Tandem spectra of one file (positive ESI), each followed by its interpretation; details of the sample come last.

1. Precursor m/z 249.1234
84.081 : 8 = C5H10N+ / 86.097 : 6 = C5H12N+ / 111.081 : 7 = C7H11O+ / 130.065 : 7 = C9H8N+ / 144.081 : 32 = C10H10N+ / 158.097 : 66 = C11H12N+ / 159.100 : 8 / 167.107 : 11 = C10H15O2+ / 168.081 : 19 = C12H10N+ / 172.076 : 42 = C11H10NO+ / 186.092 : 5 = C12H12NO+ / 188.071 : 13 = C11H10NO2+ / 196.076 : 9 = C13H10NO+ / 202.941 : 5 / 207.946 : 7 / 214.086 : 57 = C13H12NO2+ / 215.090 : 11 / 226.923 : 7 / 231.113 : 35 = C13H15N2O2+ / 232.097 : 100 = C13H14NO3+ / 233.100 : 15 / 249.123 : 16 = C13H17N2O3+ precursor
Likely formula C13H16N2O3 ([M+H]+, ion C13H17N2O3+). RT = 1.2 min.
Chance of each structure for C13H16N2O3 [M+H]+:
  2-amino-3-[2-(2-hydroxyethyl)-1H-indol-3-yl]propanoic acid, NC(Cc1c(CCO)[nH]c2ccccc12)C(=O)O (19%)
  NC(CC12OCCC1Nc1ccccc12)C(=O)O (3%)
  NC(CC12CCOC1Nc1ccccc12)C(=O)O (3%)
  not listed (75%)

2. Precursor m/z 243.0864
70.065 : 12 / 86.097 : 23 / 91.054 : 9 = C7H7+ / 95.049 : 11 = C6H7O+ / 109.065 : 9 = C7H9O+ / 120.046 : 8 / 123.044 : 21 = C7H7O2+ / 133.029 : 8 = C8H5O2+ / 137.060 : 18 = C8H9O2+ / 139.039 : 11 = C7H7O3+ / 140.047 : 67 = C7H8O3+• / 155.070 : 100 = C8H11O3+ / 165.055 : 17 = C9H9O3+ / 179.071 : 11 = C10H11O3+ / 180.041 : 9 / 181.050 : 59 = C9H9O4+ / 182.054 : 8 / 193.050 : 32 = C10H9O4+ / 195.065 : 13 = C10H11O4+ / 207.065 : 27 = C11H11O4+ / 225.076 : 14 = C11H13O5+ / 243.087 : 10 = C11H15O6+ precursor
C11H15O6+ fits the precursor and fragments; [M+H]+ of C11H14O6. Structure not assigned. RT = 1.3 min

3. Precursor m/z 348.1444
70.065 : 4 = C4H8N+ / 72.081 : 4 = C4H10N+ / 74.060 : 2 = C3H8NO+ / 74.980 : 2 / 84.081 : 5 = C5H10N+ / 85.065 : 3 = C5H9O+ / 86.097 : 2 = C5H12N+ / 90.007 : 2 / 134.908 : 2 / 136.076 : 8 = C8H10NO+ / 148.076 : 3 = C9H10NO+ / 157.097 : 3 / 175.986 : 3 / 253.939 : 2 / 284.129 : 3 = C17H18NO3+ / 312.124 : 3 = C18H18NO4+ / 328.735 : 2 / 330.133 : 40 = C18H20NO5+ / 331.137 : 10 / 348.144 : 100 = C18H22NO6+ precursor
Likely formula C18H21NO6 ([M+H]+, ion C18H22NO6+). RT = 1.3 min

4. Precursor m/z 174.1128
69.070 : 9 = C5H9+ / 72.081 : 3 / 86.097 : 3 / 87.044 : 3 / 93.070 : 4 = C7H9+ / 95.085 : 4 / 97.065 : 100 = C6H9O+ / 98.068 : 6 / 100.112 : 3 / 106.992 : 7 / 111.081 : 15 = C7H11O+ / 123.081 : 4 / 125.003 : 9 / 128.144 : 3 / 131.057 : 3 / 139.076 : 17 = C8H11O2+ / 141.091 : 26 / 146.060 : 9 / 156.102 : 3 / 157.086 : 12 = C8H13O3+ / 158.003 : 4 / 159.102 : 2
Likely formula C8H12O3 ([M+NH4]+, ion C8H16NO3+). RT = 1.3 min

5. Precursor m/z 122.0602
53.039 : 2 / 56.965 : 2 / 61.040 : 3 / 67.055 : 4 = C5H7+ / 70.013 : 4 / 77.039 : 2 / 79.018 : 16 = C5H3O+ / 79.054 : 17 = C6H7+ / 81.070 : 3 / 88.023 : 5 / 93.057 : 2 / 93.070 : 2 / 94.065 : 82 = C6H8N+ / 95.049 : 14 = C6H7O+ / 95.068 : 5 / 95.086 : 5 / 96.044 : 3 / 97.008 : 2 / 100.024 : 4 / 105.034 : 18 = C7H5O+ / 105.070 : 4 / 122.060 : 100 = C7H8NO+ precursor
Composition C7H8NO+; not identified further. RT = 1.3 min

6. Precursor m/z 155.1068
67.055 : 28 = C5H7+ / 69.070 : 13 = C5H9+ / 70.065 : 9 / 72.937 : 29 / 79.021 : 16 / 85.065 : 8 = C5H9O+ / 90.948 : 10 / 93.070 : 15 = C7H9+ / 95.049 : 34 = C6H7O+ / 95.086 : 29 = C7H11+ / 97.065 : 100 = C6H9O+ / 99.044 : 22 = C5H7O2+ / 109.065 : 9 = C7H9O+ / 109.101 : 10 = C8H13+ / 111.081 : 25 = C7H11O+ / 113.964 : 82 / 127.087 : 8 / 131.975 : 18 / 137.096 : 10 = C9H13O+ / 139.076 : 10 = C8H11O2+ / 149.962 : 8 / 155.107 : 49 = C9H15O2+ precursor
Likely formula C9H14O2 ([M+H]+, ion C9H15O2+). RT = 1.3 min

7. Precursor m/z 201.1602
57.034 : 4 = C3H5O+ / 72.045 : 6 = C3H6NO+ / 81.070 : 4 / 86.097 : 77 = C5H12N+ / 95.049 : 5 = C6H7O+ / 113.964 : 4 / 114.055 : 7 / 115.979 : 5 / 125.060 : 4 / 128.107 : 66 = C7H14NO+ / 129.111 : 5 / 131.975 : 14 / 132.970 : 8 / 142.123 : 23 = C8H16NO+ / 145.134 : 100 = C7H17N2O+ / 146.137 : 8 / 155.975 : 5 / 159.149 : 27 = C8H19N2O+ / 159.969 : 8 / 160.965 : 4 / 177.957 : 6 / 201.160 : 25 = C10H21N2O2+ precursor
[M+H]+ of C10H20N2O2; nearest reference CCC(=O)NCCCCCNC(C)=O, or a close isomer. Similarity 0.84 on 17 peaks. RT = 1.3 min

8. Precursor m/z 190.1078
81.070 : 15 = C6H9+ / 93.070 : 4 = C7H9+ / 99.044 : 2 / 109.065 : 14 = C7H9O+ / 111.044 : 8 = C6H7O2+ / 114.091 : 3 / 116.966 : 2 / 127.076 : 15 = C7H11O2+ / 128.020 : 2 / 130.050 : 2 / 137.060 : 100 = C8H9O2+ / 138.064 : 11 / 139.983 : 3 / 144.012 : 2 / 155.070 : 46 = C8H11O3+ / 156.074 : 3 / 162.055 : 2 / 167.977 : 8 / 173.081 : 100 = C8H13O4+ / 174.084 : 11 / 186.968 : 2 / 190.108 : 3 = C8H16NO4+ precursor
Likely formula C8H12O4 ([M+NH4]+, ion C8H16NO4+). RT = 1.4 min
